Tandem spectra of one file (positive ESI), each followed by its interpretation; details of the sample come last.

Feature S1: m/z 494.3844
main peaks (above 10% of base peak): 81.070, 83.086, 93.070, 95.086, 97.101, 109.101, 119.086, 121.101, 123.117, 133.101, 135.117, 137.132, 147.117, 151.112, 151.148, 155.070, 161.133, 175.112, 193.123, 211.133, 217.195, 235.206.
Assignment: Ion formula C29H52NO5+; adduct and structure open. Likely class: Fatty Acyls. Eluted at 684 s.
Peak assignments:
  235.206: C16H27O+
  217.195: C16H25+
  211.133: C12H19O3+
  193.123: C12H17O2+
  175.112: C12H15O+
  161.133: C12H17+
  155.070: C8H11O3+
  151.148: C11H19+
  151.112: C10H15O+
  147.117: C11H15+
  137.132: C10H17+
  135.117: C10H15+
  123.117: C9H15+
  119.086: C9H11+
  109.101: C8H13+
  97.101: C7H13+
  95.086: C7H11+
  93.070: C7H9+
  83.086: C6H11+
  81.070: C6H9+

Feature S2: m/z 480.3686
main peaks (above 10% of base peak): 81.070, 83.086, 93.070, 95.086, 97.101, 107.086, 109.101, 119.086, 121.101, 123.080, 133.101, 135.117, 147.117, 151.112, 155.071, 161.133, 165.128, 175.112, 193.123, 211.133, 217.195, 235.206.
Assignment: Tentative composition C28H50NO5+. Eluted at 660 s.
Peak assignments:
  235.206: C16H27O+
  217.195: C16H25+
  211.133: C12H19O3+
  193.123: C12H17O2+
  175.112: C12H15O+
  165.128: C11H17O+
  161.133: C12H17+
  155.071: C8H11O3+
  151.112: C10H15O+
  147.117: C11H15+
  135.117: C10H15+
  119.086: C9H11+
  109.101: C8H13+
  107.086: C8H11+
  97.101: C7H13+
  95.086: C7H11+
  93.070: C7H9+
  83.086: C6H11+
  81.070: C6H9+

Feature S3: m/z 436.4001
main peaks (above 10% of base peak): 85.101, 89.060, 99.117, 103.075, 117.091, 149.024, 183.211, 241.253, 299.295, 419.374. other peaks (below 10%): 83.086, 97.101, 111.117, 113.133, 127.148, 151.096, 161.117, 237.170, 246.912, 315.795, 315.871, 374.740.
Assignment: C24H54NO5+; most likely C24H50O5 as [M+NH4]+. No structure assigned. Likely class: Organooxygen compounds. Eluted at 703 s.
Candidates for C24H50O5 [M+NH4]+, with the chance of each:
  CCCCCCCCCCCCCOCC(C)OCC(C)OCC(C)OCCO (in silico): 0.07
  CCCCCCCCCCCCCOCC(C)OCC(C)OCCOCCOC (in silico): 0.06
  none of these: 0.87
Peak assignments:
  419.374: C24H51O5+ loss of NH3
  237.170: C11H25O5+
  183.211: C13H27+
  161.117: C8H17O3+
  151.096: C6H15O4+
  127.148: C9H19+
  117.091: C6H13O2+
  113.133: C8H17+
  111.117: C8H15+
  103.075: C5H11O2+
  99.117: C7H15+
  97.101: C7H13+
  85.101: C6H13+
  83.086: C6H11+

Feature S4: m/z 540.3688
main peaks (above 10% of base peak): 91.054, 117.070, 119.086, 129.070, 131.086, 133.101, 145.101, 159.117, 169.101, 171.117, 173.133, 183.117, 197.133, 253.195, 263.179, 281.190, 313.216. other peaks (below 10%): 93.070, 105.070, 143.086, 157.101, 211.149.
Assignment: C33H50NO5+; most likely C33H46O5 as [M+NH4]+. No structure assigned. Eluted at 675 s.
Peak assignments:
  313.216: C21H29O2+
  281.190: C20H25O+
  263.179: C20H23+
  253.195: C19H25+
  211.149: C16H19+
  197.133: C15H17+
  183.117: C14H15+
  173.133: C13H17+
  171.117: C13H15+
  169.101: C13H13+
  159.117: C12H15+
  157.101: C12H13+
  145.101: C11H13+
  143.086: C11H11+
  129.070: C10H9+
  119.086: C9H11+
  117.070: C9H9+
  105.070: C8H9+
  93.070: C7H9+
  91.054: C7H7+

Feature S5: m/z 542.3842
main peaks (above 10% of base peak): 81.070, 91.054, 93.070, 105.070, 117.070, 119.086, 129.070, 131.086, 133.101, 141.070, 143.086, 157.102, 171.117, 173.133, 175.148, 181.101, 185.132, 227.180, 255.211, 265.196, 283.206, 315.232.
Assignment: Ion formula C33H52NO5+; adduct and structure open. Eluted at 686 s.
Peak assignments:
  315.232: C21H31O2+
  283.206: C20H27O+
  265.196: C20H25+
  255.211: C19H27+
  227.180: C17H23+
  185.132: C14H17+
  181.101: C14H13+
  175.148: C13H19+
  173.133: C13H17+
  171.117: C13H15+
  157.102: C12H13+
  143.086: C11H11+
  141.070: C11H9+
  129.070: C10H9+
  119.086: C9H11+
  117.070: C9H9+
  105.070: C8H9+
  93.070: C7H9+
  91.054: C7H7+
  81.070: C6H9+

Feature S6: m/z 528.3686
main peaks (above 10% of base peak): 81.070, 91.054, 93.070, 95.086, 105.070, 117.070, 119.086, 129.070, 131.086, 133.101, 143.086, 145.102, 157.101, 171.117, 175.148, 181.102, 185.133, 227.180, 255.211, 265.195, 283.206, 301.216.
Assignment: Ion formula C32H50NO5+; adduct and structure open. Eluted at 665 s.
Peak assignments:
  301.216: C20H29O2+
  283.206: C20H27O+
  265.195: C20H25+
  255.211: C19H27+
  227.180: C17H23+
  185.133: C14H17+
  181.102: C14H13+
  175.148: C13H19+
  171.117: C13H15+
  157.101: C12H13+
  145.102: C11H13+
  143.086: C11H11+
  129.070: C10H9+
  119.086: C9H11+
  117.070: C9H9+
  105.070: C8H9+
  95.086: C7H11+
  93.070: C7H9+
  91.054: C7H7+
  81.070: C6H9+

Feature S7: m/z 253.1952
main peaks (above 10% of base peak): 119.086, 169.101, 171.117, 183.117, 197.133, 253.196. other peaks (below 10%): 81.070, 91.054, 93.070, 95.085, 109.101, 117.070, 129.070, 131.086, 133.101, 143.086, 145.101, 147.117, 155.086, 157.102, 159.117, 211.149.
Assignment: Ion formula C19H25+; adduct and structure open. Eluted at 660 s.
Peak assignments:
  253.196: precursor
  211.149: C16H19+ loss of C3H6
  197.133: C15H17+ loss of C4H8
  183.117: C14H15+ loss of C5H10
  171.117: C13H15+ loss of C6H10
  169.101: C13H13+ loss of C6H12
  159.117: C12H15+ loss of C7H10
  157.102: C12H13+ loss of C7H12
  155.086: C12H11+ loss of C7H14
  147.117: C11H15+
  145.101: C11H13+
  143.086: C11H11+
  129.070: C10H9+
  119.086: C9H11+
  117.070: C9H9+
  109.101: C8H13+
  95.085: C7H11+
  93.070: C7H9+
  91.054: C7H7+
  81.070: C6H9+

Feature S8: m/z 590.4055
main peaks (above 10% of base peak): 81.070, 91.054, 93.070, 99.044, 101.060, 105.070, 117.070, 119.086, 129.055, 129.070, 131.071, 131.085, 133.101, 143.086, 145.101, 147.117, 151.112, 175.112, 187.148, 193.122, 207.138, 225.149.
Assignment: Ion formula C34H56NO7+; adduct and structure open. Eluted at 671 s.
Peak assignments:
  225.149: C13H21O3+
  207.138: C13H19O2+
  193.122: C12H17O2+
  187.148: C14H19+
  175.112: C12H15O+
  151.112: C10H15O+
  147.117: C11H15+
  145.101: C11H13+
  143.086: C11H11+
  131.071: C6H11O3+
  129.070: C10H9+
  129.055: C6H9O3+
  119.086: C9H11+
  117.070: C9H9+
  105.070: C8H9+
  101.060: C5H9O2+
  99.044: C5H7O2+
  93.070: C7H9+
  91.054: C7H7+
  81.070: C6H9+

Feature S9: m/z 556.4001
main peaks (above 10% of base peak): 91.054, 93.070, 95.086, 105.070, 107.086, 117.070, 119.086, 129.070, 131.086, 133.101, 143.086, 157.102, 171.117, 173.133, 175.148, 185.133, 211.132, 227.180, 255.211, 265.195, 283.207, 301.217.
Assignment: Tentative composition C34H54NO5+. Eluted at 660 s.
Peak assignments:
  301.217: C20H29O2+
  283.207: C20H27O+
  265.195: C20H25+
  255.211: C19H27+
  227.180: C17H23+
  211.132: C12H19O3+
  185.133: C14H17+
  175.148: C13H19+
  173.133: C13H17+
  171.117: C13H15+
  157.102: C12H13+
  143.086: C11H11+
  129.070: C10H9+
  119.086: C9H11+
  117.070: C9H9+
  107.086: C8H11+
  105.070: C8H9+
  95.086: C7H11+
  93.070: C7H9+
  91.054: C7H7+

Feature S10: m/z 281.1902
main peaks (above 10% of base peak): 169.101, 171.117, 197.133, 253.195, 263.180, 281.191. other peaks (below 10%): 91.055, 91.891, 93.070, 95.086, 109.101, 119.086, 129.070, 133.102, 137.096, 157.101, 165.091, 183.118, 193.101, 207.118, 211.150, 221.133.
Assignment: Ion formula C20H25O+; adduct and structure open. Eluted at 659 s.
Peak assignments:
  281.191: precursor
  263.180: C20H23+ loss of H2O
  253.195: C19H25+ loss of CO
  221.133: C17H17+ loss of C3H8O
  207.118: C16H15+ loss of C4H10O
  197.133: C15H17+ loss of C5H8O
  193.101: C15H13+ loss of C5H12O
  183.118: C14H15+ loss of C6H10O
  171.117: C13H15+
  169.101: C13H13+
  157.101: C12H13+
  137.096: C9H13O+
  129.070: C10H9+
  119.086: C9H11+
  109.101: C8H13+
  95.086: C7H11+
  93.070: C7H9+
  91.055: C7H7+

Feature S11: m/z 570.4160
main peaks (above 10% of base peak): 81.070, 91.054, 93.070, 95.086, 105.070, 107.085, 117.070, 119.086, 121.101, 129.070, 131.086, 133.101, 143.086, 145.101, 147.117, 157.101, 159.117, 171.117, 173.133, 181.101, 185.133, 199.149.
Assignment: Tentative composition C35H56NO5+. Eluted at 673 s.
Peak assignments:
  199.149: C15H19+
  185.133: C14H17+
  181.101: C14H13+
  173.133: C13H17+
  171.117: C13H15+
  159.117: C12H15+
  157.101: C12H13+
  147.117: C11H15+
  145.101: C11H13+
  143.086: C11H11+
  129.070: C10H9+
  119.086: C9H11+
  117.070: C9H9+
  107.085: C8H11+
  105.070: C8H9+
  95.086: C7H11+
  93.070: C7H9+
  91.054: C7H7+
  81.070: C6H9+

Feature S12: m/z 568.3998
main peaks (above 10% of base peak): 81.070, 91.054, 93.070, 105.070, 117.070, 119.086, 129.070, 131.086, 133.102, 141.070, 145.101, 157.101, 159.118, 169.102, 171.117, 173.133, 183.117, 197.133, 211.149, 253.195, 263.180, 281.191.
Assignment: Tentative composition C35H54NO5+. Eluted at 672 s.
Peak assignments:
  281.191: C20H25O+
  263.180: C20H23+
  253.195: C19H25+
  211.149: C16H19+
  197.133: C15H17+
  183.117: C14H15+
  173.133: C13H17+
  171.117: C13H15+
  169.102: C13H13+
  159.118: C12H15+
  157.101: C12H13+
  145.101: C11H13+
  141.070: C11H9+
  129.070: C10H9+
  119.086: C9H11+
  117.070: C9H9+
  105.070: C8H9+
  93.070: C7H9+
  91.054: C7H7+
  81.070: C6H9+

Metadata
Organism: Pseudo-nitzschia cuspidata
Instrument: Q Exactive
Study design: Cultures of the diatom Pseudo-nitzschia cuspidata treated with jasmonic acid were analysed by LC-MS on a Q Exactive, alongside domoic acid and related standards, blanks and QC runs.
Method: Q Exactive
Treatment: jasmonic acid
Dataset: 220420 PcuspJA EnvMetabOrbi
